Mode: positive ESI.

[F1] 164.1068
'56.0496','1'  '57.0700','1'  '58.0289','4' [C2H4NO+]  '67.0544','1'  '79.0540','2' [C6H7+ (C4H7NO lost)]  '95.0852','3' [C7H11+ (C3H3NO lost)]  '103.0542','1'  '105.0697','6' [C8H9+ (C2H5NO lost)]  '106.0648','2' [C7H8N+ (C3H6O lost)]  '107.0855','5' [C8H11+ (C2H3NO lost)]  '108.0567','1'  '109.0646','1'  '119.0855','2' [C9H11+ (CH3NO lost)]  '120.0806','4' [C8H10N+ (C2H4O lost)]  '121.0885','14' [C8H11N+•]  '123.0803','8' [C8H11O+ (C2H3N lost)]  '131.0723','1'  '132.0807','21' [C9H10N+ (CH4O lost)]  '133.0658','1'  '133.0755','1'  '134.0961','1'  '146.0962','23' [C10H12N+ (H2O lost)]  '147.1043','5' [C10H13N+•]  '149.0830','1'  '164.1068','100' [C10H14NO+ (precursor)]
Assignment: Ion formula C10H14NO+; adduct and structure open. Class: Benzene and substituted derivatives. Estimated probability 1.00. Retention 286 s.

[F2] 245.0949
'58.9951','34' [C2H3S+]  '72.0807','5' [C4H10N+]  '73.0105','4' [C3H5S+]  '76.0392','7' [C2H6NO2+]  '84.0806','4'  '86.0057','8' [C3H4NS+]  '86.0963','19' [C5H12N+]  '86.9899','23' [C3H3OS+]  '88.0214','9' [C3H6NS+]  '100.0215','2'  '113.0292','2'  '116.0163','100' [C4H6NOS+]  '142.0681','23' [C7H12NS+]  '144.0114','32' [C5H6NO2S+]  '162.0216','44' [C5H8NO3S+ (C5H9N lost)]  '245.0949','92' [C10H17N2O3S+ (precursor)]
Assignment: Best ion formula, uncertain: C10H17N2O3S+. Estimated probability 0.59. Retention 285 s.
Structure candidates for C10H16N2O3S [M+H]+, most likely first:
  CCC(C)C1=NC(C(=O)NCC(=O)O)CS1 (in silico), p=0.11
  something else, p=0.89

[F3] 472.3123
'55.0544','3'  '69.0699','5' [C5H9+]  '70.0653','5' [C4H8N+]  '72.0806','32' [C4H10N+]  '72.8839','2'  '75.0551','4' [C2H7N2O+]  '86.0963','100' [C5H12N+]  '129.1021','40' [C6H13N2O+]  '141.1024','3'  '143.1177','35' [C7H15N2O+]  '146.1171','22' [C7H16NO2+]  '157.0969','20' [C7H13N2O2+]  '171.1125','4'  '197.1654','3'  '199.1805','2'  '200.1399','4' [C9H18N3O2+]  '213.1427','2'  '214.1181','19' [C9H16N3O3+]  '228.1340','2'  '245.1855','2'  '259.2033','2'  '281.1964','6'  '299.2074','33' [C14H27N4O3+]  '327.2016','14' [C15H27N4O4+]  '374.4029','2'
Assignment: C22H42N5O6+; most likely C22H41N5O6 as [M+H]+. No structure assigned. Class: Polypeptides. Estimated probability 0.98. Retention 287 s.

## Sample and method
Species: Mus musculus
Acquired on: Q Exactive
Study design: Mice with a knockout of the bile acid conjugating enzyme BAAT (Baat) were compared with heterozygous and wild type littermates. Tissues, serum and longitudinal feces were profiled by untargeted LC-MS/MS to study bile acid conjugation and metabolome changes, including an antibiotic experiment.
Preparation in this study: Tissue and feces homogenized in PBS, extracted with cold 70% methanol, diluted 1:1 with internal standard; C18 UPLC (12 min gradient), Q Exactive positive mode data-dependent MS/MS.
Run details: genotype: wild type; extract: 70% methanol; material: duodenum
Dataset: BAAT knockout mouse metabolome
Repository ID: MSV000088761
